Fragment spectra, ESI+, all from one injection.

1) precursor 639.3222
peak(488.234, 37) peak(470.226, 33) [C22H34N2O9+•] peak(440.222, 30) [C17H34N3O10+] peak(387.191, 27) [C21H27N2O5+] peak(377.204, 37) peak(369.183, 44) peak(359.196, 82) [C20H27N2O4+] peak(341.185, 100) [C20H25N2O3+] peak(339.169, 39) [C20H23N2O3+] peak(311.173, 81) [C16H25NO5+•] peak(282.136, 35) [C17H18N2O2+•] peak(264.122, 80) [C14H18NO4+] peak(217.119, 88) [C9H17N2O4+] peak(116.069, 29)
Assignment: Ion C30H47N4O11+, likely [M+H]+ of C30H46N4O11; structure open. Estimated probability 0.90. Observed at 3.4 min.
Possible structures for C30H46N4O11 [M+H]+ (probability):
  CC(C)CC(NC(=O)C(Cc1ccccc1)NCC(=O)C(O)C(O)C(O)CO)C(=O)NC(C(=O)N1CCCC1C(=O)O)C(C)O (in silico) 0.12
  none of these 0.88

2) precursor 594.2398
peak(479.270, 37) peak(478.265, 87) peak(461.253, 24) peak(460.250, 63) [C23H40O7S+•] peak(353.248, 30) [C24H33O2+] peak(336.241, 40) peak(335.239, 100) [C21H35OS+] peak(330.129, 47) [C15H22O8+•] peak(317.222, 31) peak(301.178, 38) peak(253.159, 25) [C18H21O+] peak(227.143, 52) [C16H19O+] peak(208.064, 48) [C7H14NO4S+] peak(126.022, 27) [C2H8NO3S+]
Assignment: Composition C26H44NO10S2+; not identified further. Likely class: Steroids and steroid derivatives. Estimated probability 0.92. Observed at 4.0 min.
Possible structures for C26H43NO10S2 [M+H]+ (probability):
  CC(CCC(=O)NCCS(=O)(=O)O)C1CCC2C3C(=O)CC4CC(OS(=O)(=O)O)CCC4(C)C3CC(O)C12C (in silico) 0.10
  CC(CCC(=O)NCCS(=O)(=O)O)C1CCC2C3C(OS(=O)(=O)O)CC4CC(=O)CCC4(C)C3CC(O)C12C (in silico) 0.03
  none of these 0.87

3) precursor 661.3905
peak(360.225, 15) peak(302.171, 32) [C13H24N3O5+] peak(262.170, 7) peak(261.158, 37) peak(233.163, 58) [C12H19N5+•] peak(216.140, 19) peak(215.138, 100) peak(213.121, 11) [C8H15N5O2+•] peak(207.064, 7) peak(187.107, 23) [C8H15N2O3+] peak(185.092, 17) [C8H13N2O3+] peak(177.053, 29) [C8H7N3O2+•] peak(147.076, 9) [C5H11N2O3+] peak(120.080, 15)
Assignment: Ion C33H53N6O8+, likely [M+H]+ of C33H52N6O8; structure open. Estimated probability 0.91. Observed at 4.0 min.
Possible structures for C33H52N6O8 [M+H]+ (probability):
  CC(C)CC(NC(=O)C(N)Cc1ccccc1)C(=O)NC(C(=O)NC(CO)C(=O)N1CCCC1C(=O)NC(C(=O)O)C(C)C)C(C)C (in silico) 0.09
  CCC(C)C(NC(=O)C(N)Cc1ccccc1)C(=O)NC(C(=O)NC(CO)C(=O)N1CCCC1C(=O)NC(C(=O)O)C(C)C)C(C)C (in silico) 0.05
  none of these 0.86

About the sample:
Source: Mus musculus
MS platform: maXis
Preparation in this study: Fecal extracts analysed by LC-MS/MS on a maXis qTOF instrument; solvent blanks were run between samples.
Sample: treatment: antibiotics (ampicillin, vancomycin, neomycin, metronidazole) and bile acid gavage; material: feces; time: 48 hours; method: maXis qTOF, LC-MS/MS
Title: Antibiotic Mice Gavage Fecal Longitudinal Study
